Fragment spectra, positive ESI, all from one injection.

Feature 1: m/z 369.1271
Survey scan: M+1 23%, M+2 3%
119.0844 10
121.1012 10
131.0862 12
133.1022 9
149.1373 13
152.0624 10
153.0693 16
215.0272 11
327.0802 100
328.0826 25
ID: Likely formula C21H21O4P ([M+H]+, ion C21H22O4P+). (p = 0.92). tR 5.9 min.
Candidates for C21H21O4P [M+H]+, with the chance of each: 2-Isopropylphenyl diphenyl phosphate, CC(C)c1ccccc1OP(=O)(Oc1ccccc1)Oc1ccccc1: 0.22; diphenyl (4-propan-2-ylphenyl) phosphate, CC(C)c1ccc(OP(=O)(Oc2ccccc2)Oc2ccccc2)cc1: 0.21; diphenyl (3-propan-2-ylphenyl) phosphate, CC(C)c1cccc(OP(=O)(Oc2ccccc2)Oc2ccccc2)c1: 0.04; none of these: 0.53
Peak assignments: 327.0802: C18H16O4P+; 133.1022: C10H13+; 131.0862: C10H11+; 121.1012: C9H13+

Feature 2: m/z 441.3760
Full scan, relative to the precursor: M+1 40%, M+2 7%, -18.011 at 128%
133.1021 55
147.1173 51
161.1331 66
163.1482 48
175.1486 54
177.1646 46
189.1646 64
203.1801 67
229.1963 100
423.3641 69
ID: Ion formula C30H49O2+; adduct and structure open. Class: Prenol lipids. (p = 1.00). tR 5.9 min.
Peak assignments: 423.3641: C30H47O+; 229.1963: C17H25+; 203.1801: C15H23+; 189.1646: C14H21+; 177.1646: C13H21+; 175.1486: C13H19+; 163.1482: C12H19+; 161.1331: C12H17+; 147.1173: C11H15+; 133.1021: C10H13+

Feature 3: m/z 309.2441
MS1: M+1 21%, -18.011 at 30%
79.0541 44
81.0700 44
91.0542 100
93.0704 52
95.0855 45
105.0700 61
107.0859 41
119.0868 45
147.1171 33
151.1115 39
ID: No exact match. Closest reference: FA 18:1;O2 ([M+H-H2O]+ 297.2424), shifted by +12.0000 (+C). Ion formula C19H33O3+. The link is tentative. tR 6.4 min.
Peak assignments: 151.1115: C10H15O+; 147.1171: C11H15+; 119.0868: C9H11+; 107.0859: C8H11+; 105.0700: C8H9+; 95.0855: C7H11+; 93.0704: C7H9+; 91.0542: C7H7+; 81.0700: C6H9+; 79.0541: C6H7+

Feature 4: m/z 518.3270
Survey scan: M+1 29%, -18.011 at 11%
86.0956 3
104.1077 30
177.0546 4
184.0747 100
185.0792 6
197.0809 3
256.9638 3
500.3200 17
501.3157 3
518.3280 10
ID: lysophosphatidylcholine; LPC 18:3; C26H48NO7P; [M+H]+. tR 6.0 min.
Peak assignments: 518.3280: C26H49NO7P+ (precursor); 184.0747: C5H15NO4P+; 104.1077: C5H14NO+

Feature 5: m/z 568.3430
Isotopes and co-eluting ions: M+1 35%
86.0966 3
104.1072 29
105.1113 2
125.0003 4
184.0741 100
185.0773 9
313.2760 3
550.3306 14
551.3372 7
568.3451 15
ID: Fragments are those of a lysophosphatidylcholine. Mass fits LPC 22:6, C30H50NO7P, as [M+H]+. tR 6.3 min.
Peak assignments: 568.3451: C30H51NO7P+ (precursor); 550.3306: C30H49NO6P+; 184.0741: C5H15NO4P+; 104.1072: C5H14NO+

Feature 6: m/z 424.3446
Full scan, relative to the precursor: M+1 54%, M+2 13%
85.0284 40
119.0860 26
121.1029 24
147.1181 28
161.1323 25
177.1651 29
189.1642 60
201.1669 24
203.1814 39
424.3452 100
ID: Ion formula C25H46NO4+; adduct and structure open. (p = 0.94). tR 6.2 min.
Peak assignments: 424.3452: C25H46NO4+ (precursor); 203.1814: C15H23+; 189.1642: C14H21+; 177.1651: C13H21+; 161.1323: C12H17+; 147.1181: C11H15+; 119.0860: C9H11+; 85.0284: C4H5O2+

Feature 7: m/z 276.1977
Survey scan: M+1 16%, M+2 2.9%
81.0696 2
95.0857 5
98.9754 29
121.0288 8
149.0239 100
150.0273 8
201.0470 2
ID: No confident match or formula. tR 5.8 min.

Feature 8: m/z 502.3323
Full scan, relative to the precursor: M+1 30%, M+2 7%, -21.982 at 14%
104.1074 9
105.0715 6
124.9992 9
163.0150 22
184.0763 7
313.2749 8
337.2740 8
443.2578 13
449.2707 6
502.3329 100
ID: Ion formula C26H49NO6P+; adduct and structure open. Another ion of the same compound would help confirm this. (p = 0.98). tR 6.4 min.
Peak assignments: 502.3329: C26H49NO6P+ (precursor); 443.2578: C23H40O6P+; 337.2740: C21H37O3+; 313.2749: C19H37O3+; 184.0763: C12H10NO+; 163.0150: C5H8O4P+; 124.9992: C2H6O4P+; 104.1074: C5H14NO+

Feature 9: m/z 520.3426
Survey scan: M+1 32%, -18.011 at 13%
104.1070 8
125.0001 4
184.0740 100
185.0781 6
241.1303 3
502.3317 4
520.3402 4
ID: LPC 18:2, C26H50NO7P, [M+H]+; lysophosphatidylcholine by its class-specific fragments. tR 6.3 min.
Peak assignments: 520.3402: C26H51NO7P+ (precursor); 184.0740: C5H15NO4P+; 104.1070: C5H14NO+

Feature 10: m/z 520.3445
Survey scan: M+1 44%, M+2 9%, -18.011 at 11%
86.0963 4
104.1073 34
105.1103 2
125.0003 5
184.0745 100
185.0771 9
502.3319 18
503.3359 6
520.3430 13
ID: [M+H]+ of LPC 18:2, C26H50NO7P (rule-based lipid annotation). tR 6.3 min.
Peak assignments: 520.3430: C26H51NO7P+ (precursor); 502.3319: C26H49NO6P+; 184.0745: C5H15NO4P+; 125.0003: C2H6O4P+; 104.1073: C5H14NO+

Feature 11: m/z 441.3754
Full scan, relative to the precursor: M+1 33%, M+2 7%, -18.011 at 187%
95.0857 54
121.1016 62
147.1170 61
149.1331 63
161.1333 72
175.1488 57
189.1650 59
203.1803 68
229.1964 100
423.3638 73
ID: Ion formula C30H49O2+; adduct and structure open. Class: Prenol lipids. (p = 1.00). tR 5.9 min.
Peak assignments: 423.3638: C30H47O+; 229.1964: C17H25+; 203.1803: C15H23+; 189.1650: C14H21+; 175.1488: C13H19+; 161.1333: C12H17+; 149.1331: C11H17+; 147.1170: C11H15+; 121.1016: C9H13+; 95.0857: C7H11+

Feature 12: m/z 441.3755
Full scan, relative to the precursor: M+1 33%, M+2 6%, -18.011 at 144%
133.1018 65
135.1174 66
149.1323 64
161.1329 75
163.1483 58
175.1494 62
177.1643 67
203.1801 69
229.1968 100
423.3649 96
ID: [M+H]+, C30H48O2, CC1(C)C=CC2(C)CCC3(C)C(=CCC4C5(C)CCC(O)C(C)(CO)C5CCC43C)C2C1, Soyaspongenol C [level 2]. Class: Prenol lipids. tR 6.0 min.
Peak assignments: 423.3649: C30H47O+; 229.1968: C17H25+; 203.1801: C15H23+; 177.1643: C13H21+; 175.1494: C13H19+; 163.1483: C12H19+; 161.1329: C12H17+; 149.1323: C11H17+; 135.1174: C10H15+; 133.1018: C10H13+

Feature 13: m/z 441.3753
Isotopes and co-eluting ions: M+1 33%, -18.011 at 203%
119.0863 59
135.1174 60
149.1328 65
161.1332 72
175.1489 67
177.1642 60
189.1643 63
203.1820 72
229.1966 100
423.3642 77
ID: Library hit: Soyaspongenol C; C30H48O2; [M+H]+; CC1(C)C=CC2(C)CCC3(C)C(=CCC4C5(C)CCC(O)C(C)(CO)C5CCC43C)C2C1. Belongs to Lipids and lipid-like molecules > Prenol lipids. tR 6.0 min.
Peak assignments: 423.3642: C30H47O+; 229.1966: C17H25+; 189.1643: C14H21+; 177.1642: C13H21+; 175.1489: C13H19+; 161.1332: C12H17+; 149.1328: C11H17+; 135.1174: C10H15+; 119.0863: C9H11+

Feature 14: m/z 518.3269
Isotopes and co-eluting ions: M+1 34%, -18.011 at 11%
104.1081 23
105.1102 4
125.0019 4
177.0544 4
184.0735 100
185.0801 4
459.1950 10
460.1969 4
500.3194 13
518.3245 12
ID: LPC 18:3, C26H48NO7P, [M+H]+; lysophosphatidylcholine by its class-specific fragments. tR 6.0 min.
Peak assignments: 518.3245: C26H49NO7P+ (precursor); 184.0735: C5H15NO4P+; 104.1081: C5H14NO+

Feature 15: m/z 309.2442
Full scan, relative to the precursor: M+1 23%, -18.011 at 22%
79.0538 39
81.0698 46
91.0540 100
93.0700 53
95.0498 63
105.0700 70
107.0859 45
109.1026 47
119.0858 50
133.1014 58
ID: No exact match. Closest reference: FA 18:1;O2 ([M+H-H2O]+ 297.2424), shifted by +12.0000 (+C). Ion formula C19H33O3+. The link is tentative. tR 6.4 min.
Peak assignments: 133.1014: C10H13+; 119.0858: C9H11+; 109.1026: C8H13+; 107.0859: C8H11+; 105.0700: C8H9+; 95.0498: C6H7O+; 93.0700: C7H9+; 91.0540: C7H7+; 81.0698: C6H9+; 79.0538: C6H7+

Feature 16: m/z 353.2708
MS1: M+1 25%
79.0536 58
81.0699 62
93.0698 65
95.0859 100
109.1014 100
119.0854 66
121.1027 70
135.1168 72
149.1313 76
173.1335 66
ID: Likely formula C21H36O4 ([M+H]+, ion C21H37O4+). (p = 0.96). tR 5.8 min.
Peak assignments: 173.1335: C13H17+; 135.1168: C10H15+; 119.0854: C9H11+; 109.1014: C8H13+; 95.0859: C7H11+; 93.0698: C7H9+; 81.0699: C6H9+; 79.0536: C6H7+

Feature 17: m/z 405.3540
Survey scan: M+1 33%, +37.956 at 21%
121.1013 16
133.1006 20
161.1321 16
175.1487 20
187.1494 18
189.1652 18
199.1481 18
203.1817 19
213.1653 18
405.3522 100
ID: Ion formula C30H45+; adduct and structure open. (p = 0.98). tR 5.9 min.
Peak assignments: 405.3522: C30H45+ (precursor); 213.1653: C16H21+; 199.1481: C15H19+; 189.1652: C14H21+; 187.1494: C14H19+; 175.1487: C13H19+; 161.1321: C12H17+; 133.1006: C10H13+; 121.1013: C9H13+

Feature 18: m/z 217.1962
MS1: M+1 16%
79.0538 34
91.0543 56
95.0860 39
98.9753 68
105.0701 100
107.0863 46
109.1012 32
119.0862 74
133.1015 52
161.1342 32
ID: Ion formula C16H25+; adduct and structure open. May be an in-source fragment. (p = 0.99). tR 5.9 min.
Peak assignments: 133.1015: C10H13+; 119.0862: C9H11+; 109.1012: C8H13+; 107.0863: C8H11+; 105.0701: C8H9+; 95.0860: C7H11+; 91.0543: C7H7+; 79.0538: C6H7+

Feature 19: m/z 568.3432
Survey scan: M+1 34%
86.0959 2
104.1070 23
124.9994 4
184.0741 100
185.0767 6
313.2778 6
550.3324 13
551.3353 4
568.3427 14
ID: Level 3: LPC 22:6 | C30H50NO7P | [M+H]+. tR 6.3 min.
Peak assignments: 568.3427: C30H51NO7P+ (precursor); 550.3324: C30H49NO6P+; 184.0741: C5H15NO4P+; 104.1070: C5H14NO+

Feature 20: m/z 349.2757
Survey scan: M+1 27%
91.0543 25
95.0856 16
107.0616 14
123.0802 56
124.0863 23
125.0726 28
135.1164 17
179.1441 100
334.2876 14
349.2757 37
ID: Ion formula C22H37O3+; adduct and structure open. (p = 0.95). tR 6.0 min.
Peak assignments: 349.2757: C22H37O3+ (precursor); 179.1441: C12H19O+; 135.1164: C10H15+; 123.0802: C8H11O+; 95.0856: C7H11+; 91.0543: C7H7+

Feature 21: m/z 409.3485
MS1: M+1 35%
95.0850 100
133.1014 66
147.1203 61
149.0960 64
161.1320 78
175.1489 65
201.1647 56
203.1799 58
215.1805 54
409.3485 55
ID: Ion formula C29H45O+; adduct and structure open. (p = 0.97). tR 5.8 min.
Peak assignments: 409.3485: C29H45O+ (precursor); 215.1805: C16H23+; 203.1799: C15H23+; 201.1647: C15H21+; 175.1489: C13H19+; 161.1320: C12H17+; 149.0960: C10H13O+; 133.1014: C10H13+; 95.0850: C7H11+

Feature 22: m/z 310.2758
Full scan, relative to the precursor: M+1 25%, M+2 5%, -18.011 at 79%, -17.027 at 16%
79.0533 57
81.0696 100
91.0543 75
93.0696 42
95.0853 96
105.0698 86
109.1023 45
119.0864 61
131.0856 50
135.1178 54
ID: Ion formula C19H36NO2+; adduct and structure open. (p = 1.00). tR 6.3 min.
Peak assignments: 135.1178: C10H15+; 131.0856: C10H11+; 119.0864: C9H11+; 109.1023: C8H13+; 105.0698: C8H9+; 95.0853: C7H11+; 93.0696: C7H9+; 91.0543: C7H7+; 81.0696: C6H9+

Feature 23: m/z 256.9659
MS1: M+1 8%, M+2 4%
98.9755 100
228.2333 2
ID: Unknown. tR 5.8 min.

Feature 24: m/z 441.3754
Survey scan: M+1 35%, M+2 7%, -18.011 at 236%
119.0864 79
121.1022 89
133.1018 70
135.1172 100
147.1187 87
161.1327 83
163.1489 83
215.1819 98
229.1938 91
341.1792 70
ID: Ion formula C30H49O2+; adduct and structure open. Class: Prenol lipids. (p = 1.00). tR 6.0 min.
Peak assignments: 163.1489: C12H19+; 161.1327: C12H17+; 135.1172: C10H15+; 133.1018: C10H13+; 121.1022: C9H13+; 119.0864: C9H11+

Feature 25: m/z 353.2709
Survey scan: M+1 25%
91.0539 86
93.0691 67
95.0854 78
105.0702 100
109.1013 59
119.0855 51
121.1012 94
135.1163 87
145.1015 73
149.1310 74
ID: Likely formula C21H36O4 ([M+H]+, ion C21H37O4+). (p = 0.96). tR 5.8 min.
Peak assignments: 145.1015: C11H13+; 135.1163: C10H15+; 121.1012: C9H13+; 119.0855: C9H11+; 109.1013: C8H13+; 105.0702: C8H9+; 95.0854: C7H11+; 91.0539: C7H7+

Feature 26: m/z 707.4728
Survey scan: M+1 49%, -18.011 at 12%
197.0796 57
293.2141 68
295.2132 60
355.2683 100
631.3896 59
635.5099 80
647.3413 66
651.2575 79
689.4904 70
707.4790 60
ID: No annotation. tR 5.8 min.

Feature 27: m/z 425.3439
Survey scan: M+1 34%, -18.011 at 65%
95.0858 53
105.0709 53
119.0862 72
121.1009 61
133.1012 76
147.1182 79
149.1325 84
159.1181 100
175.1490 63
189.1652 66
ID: Ion formula C29H45O2+; adduct and structure open. (p = 1.00). tR 5.8 min.
Peak assignments: 189.1652: C14H21+; 175.1490: C13H19+; 159.1181: C12H15+; 149.1325: C11H17+; 147.1182: C11H15+; 133.1012: C10H13+; 121.1009: C9H13+; 119.0862: C9H11+; 105.0709: C8H9+; 95.0858: C7H11+

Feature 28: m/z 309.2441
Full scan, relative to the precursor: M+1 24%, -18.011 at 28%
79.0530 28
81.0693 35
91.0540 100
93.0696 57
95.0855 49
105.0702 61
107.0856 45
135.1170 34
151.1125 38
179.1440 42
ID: Ion formula C19H33O3+; adduct and structure open. (p = 0.99). tR 6.4 min.
Peak assignments: 179.1440: C12H19O+; 151.1125: C10H15O+; 135.1170: C10H15+; 107.0856: C8H11+; 105.0702: C8H9+; 95.0855: C7H11+; 93.0696: C7H9+; 91.0540: C7H7+; 81.0693: C6H9+

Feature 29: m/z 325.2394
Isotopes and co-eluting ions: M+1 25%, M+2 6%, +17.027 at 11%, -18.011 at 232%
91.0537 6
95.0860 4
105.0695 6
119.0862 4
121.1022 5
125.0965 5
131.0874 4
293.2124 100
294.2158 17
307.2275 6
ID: Likely formula C19H32O4 ([M+H]+, ion C19H33O4+). Class: Fatty Acyls. (p = 0.86). tR 5.8 min.
Peak assignments: 307.2275: C19H31O3+; 293.2124: C18H29O3+; 125.0965: C8H13O+; 121.1022: C9H13+; 119.0862: C9H11+; 105.0695: C8H9+; 95.0860: C7H11+; 91.0537: C7H7+

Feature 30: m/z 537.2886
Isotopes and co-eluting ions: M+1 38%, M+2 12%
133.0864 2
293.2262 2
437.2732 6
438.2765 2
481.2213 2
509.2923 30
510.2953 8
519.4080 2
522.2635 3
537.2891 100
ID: No annotation. tR 5.9 min.

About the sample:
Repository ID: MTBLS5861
